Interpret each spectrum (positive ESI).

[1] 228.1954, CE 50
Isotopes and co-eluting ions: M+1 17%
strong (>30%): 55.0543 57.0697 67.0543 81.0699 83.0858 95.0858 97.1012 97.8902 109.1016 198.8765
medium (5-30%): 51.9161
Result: The ion is C13H26NO2+. (p = 1.00). Eluted at 16.7 min.
Peaks: m/z 55.0543 C4H7+ | m/z 57.0697 C4H9+ | m/z 67.0543 C5H7+ | m/z 81.0699 C6H9+ | m/z 83.0858 C6H11+ | m/z 95.0858 C7H11+ | m/z 97.1012 C7H13+ | m/z 109.1016 C8H13+

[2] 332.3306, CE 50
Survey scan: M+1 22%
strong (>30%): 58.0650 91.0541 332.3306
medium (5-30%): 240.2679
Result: [M]+ of C23H42N: Benzyl-dimethyl-tetradecylammonium, CCCCCCCCCCCCCC[N+](C)(C)Cc1ccccc1, or an isomer much like it. Likely class: Benzene and substituted derivatives. (p = 0.97). Eluted at 16.7 min.
Possible structures for C23H42N [M]+ (probability): Benzyl-dimethyl-tetradecylammonium, CCCCCCCCCCCCCC[N+](C)(C)Cc1ccccc1 (97%) | none of these (3%)
Peaks: m/z 58.0650 C3H8N+ | m/z 91.0541 C7H7+ | m/z 240.2679 C16H34N+ (loss of C7H8) | m/z 332.3306 C23H42N+ (precursor)

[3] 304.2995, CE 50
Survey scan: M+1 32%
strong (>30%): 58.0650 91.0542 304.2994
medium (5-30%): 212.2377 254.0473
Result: [M]+ of C21H38N: Benzododecinium, CCCCCCCCCCCC[N+](C)(C)Cc1ccccc1, or an isomer much like it. Likely class: Benzene and substituted derivatives. (p = 0.97). Eluted at 16.7 min.
Possible structures for C21H38N [M]+ (probability): Benzododecinium, CCCCCCCCCCCC[N+](C)(C)Cc1ccccc1 (97%) | none of these (3%)
Peaks: m/z 58.0650 C3H8N+ | m/z 91.0542 C7H7+ | m/z 212.2377 C14H30N+ (loss of C7H8) | m/z 304.2994 C21H38N+ (precursor)

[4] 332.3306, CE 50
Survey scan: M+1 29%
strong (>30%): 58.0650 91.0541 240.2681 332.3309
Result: The ion is C23H42N+. Likely class: Benzene and substituted derivatives. (p = 1.00). Eluted at 16.8 min.
Peaks: m/z 58.0650 C3H8N+ | m/z 91.0541 C7H7+ | m/z 240.2681 C16H34N+ (loss of C7H8) | m/z 332.3309 C23H42N+ (precursor)

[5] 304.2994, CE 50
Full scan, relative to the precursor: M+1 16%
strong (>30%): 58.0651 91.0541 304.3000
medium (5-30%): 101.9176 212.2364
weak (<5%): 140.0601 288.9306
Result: [M]+ of C21H38N: Benzododecinium, CCCCCCCCCCCC[N+](C)(C)Cc1ccccc1, or an isomer much like it. Likely class: Benzene and substituted derivatives. (p = 0.97). Eluted at 16.8 min.
Possible structures for C21H38N [M]+ (probability): Benzododecinium, CCCCCCCCCCCC[N+](C)(C)Cc1ccccc1 (97%) | none of these (3%)
Peaks: m/z 58.0651 C3H8N+ | m/z 91.0541 C7H7+ | m/z 212.2364 C14H30N+ (loss of C7H8) | m/z 304.3000 C21H38N+ (precursor)

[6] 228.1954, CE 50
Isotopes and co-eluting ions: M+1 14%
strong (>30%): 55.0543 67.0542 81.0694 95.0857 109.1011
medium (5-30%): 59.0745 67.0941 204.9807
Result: The ion is C13H26NO2+. (p = 1.00). Eluted at 16.8 min.
Peaks: m/z 55.0543 C4H7+ | m/z 67.0542 C5H7+ | m/z 81.0694 C6H9+ | m/z 95.0857 C7H11+ | m/z 109.1011 C8H13+

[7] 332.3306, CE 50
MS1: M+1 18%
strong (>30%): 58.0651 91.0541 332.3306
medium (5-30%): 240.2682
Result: The ion is C23H42N+. Likely class: Benzene and substituted derivatives. (p = 1.00). Eluted at 16.9 min.
Peaks: m/z 58.0651 C3H8N+ | m/z 91.0541 C7H7+ | m/z 240.2682 C16H34N+ (loss of C7H8) | m/z 332.3306 C23H42N+ (precursor)

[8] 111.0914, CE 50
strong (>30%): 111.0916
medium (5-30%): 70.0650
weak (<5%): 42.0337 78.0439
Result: The ion is C6H11N2+. (p = 0.99). Eluted at 16.9 min.
Peaks: m/z 42.0337 C2H4N+ (loss of C4H7N) | m/z 70.0650 C4H8N+ (loss of C2H3N) | m/z 111.0916 C6H11N2+ (precursor)

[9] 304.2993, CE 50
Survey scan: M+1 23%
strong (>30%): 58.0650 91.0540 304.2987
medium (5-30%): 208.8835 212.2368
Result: [M]+ of C21H38N: Benzododecinium, CCCCCCCCCCCC[N+](C)(C)Cc1ccccc1, or an isomer much like it. Likely class: Benzene and substituted derivatives. (p = 0.97). Eluted at 16.9 min.
Possible structures for C21H38N [M]+ (probability): Benzododecinium, CCCCCCCCCCCC[N+](C)(C)Cc1ccccc1 (97%) | none of these (3%)
Peaks: m/z 58.0650 C3H8N+ | m/z 91.0540 C7H7+ | m/z 212.2368 C14H30N+ (loss of C7H8) | m/z 304.2987 C21H38N+ (precursor)

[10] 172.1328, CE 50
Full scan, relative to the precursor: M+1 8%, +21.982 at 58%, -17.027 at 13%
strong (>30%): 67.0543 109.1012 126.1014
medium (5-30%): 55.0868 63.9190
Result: The ion is C9H18NO2+. (p = 0.99). Eluted at 16.9 min.
Peaks: m/z 67.0543 C5H7+ | m/z 109.1012 C8H13+ (loss of CH5NO2)

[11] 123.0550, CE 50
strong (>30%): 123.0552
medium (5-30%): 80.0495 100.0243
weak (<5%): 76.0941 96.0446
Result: Ion C6H7N2O+, likely [M+H]+ of C6H6N2O; structure open. (p = 0.98). Eluted at 16.9 min.
Possible structures for C6H6N2O [M+H]+ (probability): Nicotinamide, NC(=O)c1cccnc1 (30%) | Isonicotinamide, NC(=O)c1ccncc1 (28%) | none of these (42%)
Peaks: m/z 80.0495 C5H6N+ (loss of HNCO) | m/z 96.0446 C5H6NO+ (loss of HCN) | m/z 123.0552 C6H7N2O+ (precursor)

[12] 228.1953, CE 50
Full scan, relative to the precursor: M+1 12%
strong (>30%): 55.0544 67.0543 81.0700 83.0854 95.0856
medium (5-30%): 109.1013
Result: The ion is C13H26NO2+. (p = 1.00). Eluted at 16.9 min.
Peaks: m/z 55.0544 C4H7+ | m/z 67.0543 C5H7+ | m/z 81.0700 C6H9+ | m/z 83.0854 C6H11+ | m/z 95.0856 C7H11+ | m/z 109.1013 C8H13+

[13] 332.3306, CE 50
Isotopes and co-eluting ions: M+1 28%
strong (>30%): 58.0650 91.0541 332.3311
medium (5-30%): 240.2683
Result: [M]+ of C23H42N: Benzyl-dimethyl-tetradecylammonium, CCCCCCCCCCCCCC[N+](C)(C)Cc1ccccc1, or an isomer much like it. Likely class: Benzene and substituted derivatives. (p = 0.96). Eluted at 16.9 min.
Possible structures for C23H42N [M]+ (probability): Benzyl-dimethyl-tetradecylammonium, CCCCCCCCCCCCCC[N+](C)(C)Cc1ccccc1 (96%) | none of these (4%)
Peaks: m/z 58.0650 C3H8N+ | m/z 91.0541 C7H7+ | m/z 240.2683 C16H34N+ (loss of C7H8) | m/z 332.3311 C23H42N+ (precursor)

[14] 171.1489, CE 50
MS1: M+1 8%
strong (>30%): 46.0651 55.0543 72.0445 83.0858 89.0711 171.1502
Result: Best structure, with high confidence: 3-Cyclohexyl-1,1-dimethylurea, CN(C)C(=O)NC1CCCCC1 (C9H18N2O, [M+H]+). Likely class: Organic carbonic acids and derivatives. (p = 0.92). Eluted at 17.0 min.
Possible structures for C9H18N2O [M+H]+ (probability): 3-Cyclohexyl-1,1-dimethylurea, CN(C)C(=O)NC1CCCCC1 (92%) | none of these (8%)
Peaks: m/z 46.0651 C2H8N+ | m/z 55.0543 C4H7+ | m/z 72.0445 C3H6NO+ (loss of C6H13N) | m/z 83.0858 C6H11+ (piece *C1CCCCC1) | m/z 89.0711 C3H9N2O+ (loss of C6H10) | m/z 171.1502 C9H19N2O+ (precursor)

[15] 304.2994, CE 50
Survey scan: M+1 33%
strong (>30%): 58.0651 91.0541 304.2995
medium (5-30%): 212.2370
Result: [M]+ of C21H38N: Benzododecinium, CCCCCCCCCCCC[N+](C)(C)Cc1ccccc1, or an isomer much like it. Likely class: Benzene and substituted derivatives. (p = 0.97). Eluted at 17.0 min.
Possible structures for C21H38N [M]+ (probability): Benzododecinium, CCCCCCCCCCCC[N+](C)(C)Cc1ccccc1 (97%) | none of these (3%)
Peaks: m/z 58.0651 C3H8N+ | m/z 91.0541 C7H7+ | m/z 212.2370 C14H30N+ (loss of C7H8) | m/z 304.2995 C21H38N+ (precursor)

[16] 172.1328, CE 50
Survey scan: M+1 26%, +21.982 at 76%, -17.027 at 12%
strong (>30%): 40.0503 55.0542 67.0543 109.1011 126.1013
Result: The ion is C9H18NO2+. (p = 1.00). Eluted at 17.0 min.
Peaks: m/z 55.0542 C4H7+ | m/z 67.0543 C5H7+ | m/z 109.1011 C8H13+ (loss of CH5NO2)

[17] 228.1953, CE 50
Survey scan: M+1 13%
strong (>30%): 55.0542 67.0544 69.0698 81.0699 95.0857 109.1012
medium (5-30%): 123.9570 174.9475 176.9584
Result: The ion is C13H26NO2+. (p = 1.00). Eluted at 17.0 min.
Peaks: m/z 55.0542 C4H7+ | m/z 67.0544 C5H7+ | m/z 69.0698 C5H9+ | m/z 81.0699 C6H9+ | m/z 95.0857 C7H11+ | m/z 109.1012 C8H13+

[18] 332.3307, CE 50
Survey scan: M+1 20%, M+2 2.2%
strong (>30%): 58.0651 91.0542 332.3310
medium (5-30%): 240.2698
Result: [M]+ of C23H42N: Benzyl-dimethyl-tetradecylammonium, CCCCCCCCCCCCCC[N+](C)(C)Cc1ccccc1, or an isomer much like it. Likely class: Benzene and substituted derivatives. (p = 0.96). Eluted at 17.0 min.
Possible structures for C23H42N [M]+ (probability): Benzyl-dimethyl-tetradecylammonium, CCCCCCCCCCCCCC[N+](C)(C)Cc1ccccc1 (96%) | none of these (4%)
Peaks: m/z 58.0651 C3H8N+ | m/z 91.0542 C7H7+ | m/z 332.3310 C23H42N+ (precursor)

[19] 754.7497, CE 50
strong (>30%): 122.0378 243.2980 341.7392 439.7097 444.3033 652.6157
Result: No confident match or formula. Eluted at 17.0 min.

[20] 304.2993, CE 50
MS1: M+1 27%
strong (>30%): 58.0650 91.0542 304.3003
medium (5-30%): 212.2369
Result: [M]+ of C21H38N: Benzododecinium, CCCCCCCCCCCC[N+](C)(C)Cc1ccccc1, or an isomer much like it. Likely class: Benzene and substituted derivatives. (p = 0.97). Eluted at 17.0 min.
Possible structures for C21H38N [M]+ (probability): Benzododecinium, CCCCCCCCCCCC[N+](C)(C)Cc1ccccc1 (97%) | none of these (3%)
Peaks: m/z 58.0650 C3H8N+ | m/z 91.0542 C7H7+ | m/z 212.2369 C14H30N+ (loss of C7H8) | m/z 304.3003 C21H38N+ (precursor)

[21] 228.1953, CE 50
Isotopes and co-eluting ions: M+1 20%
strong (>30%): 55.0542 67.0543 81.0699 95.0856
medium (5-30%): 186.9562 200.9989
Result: The ion is C13H26NO2+. (p = 1.00). Eluted at 17.1 min.
Peaks: m/z 55.0542 C4H7+ | m/z 67.0543 C5H7+ | m/z 81.0699 C6H9+ | m/z 95.0856 C7H11+

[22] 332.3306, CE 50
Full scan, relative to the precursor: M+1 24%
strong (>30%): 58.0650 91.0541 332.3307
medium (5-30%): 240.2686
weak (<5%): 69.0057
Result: The ion is C23H42N+. Likely class: Benzene and substituted derivatives. (p = 1.00). Eluted at 17.1 min.
Peaks: m/z 58.0650 C3H8N+ | m/z 91.0541 C7H7+ | m/z 240.2686 C16H34N+ (loss of C7H8) | m/z 332.3307 C23H42N+ (precursor)

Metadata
Mass spectrometer: Thermo Orbitrap Exploris 240
Run type: pooled QC
Sample: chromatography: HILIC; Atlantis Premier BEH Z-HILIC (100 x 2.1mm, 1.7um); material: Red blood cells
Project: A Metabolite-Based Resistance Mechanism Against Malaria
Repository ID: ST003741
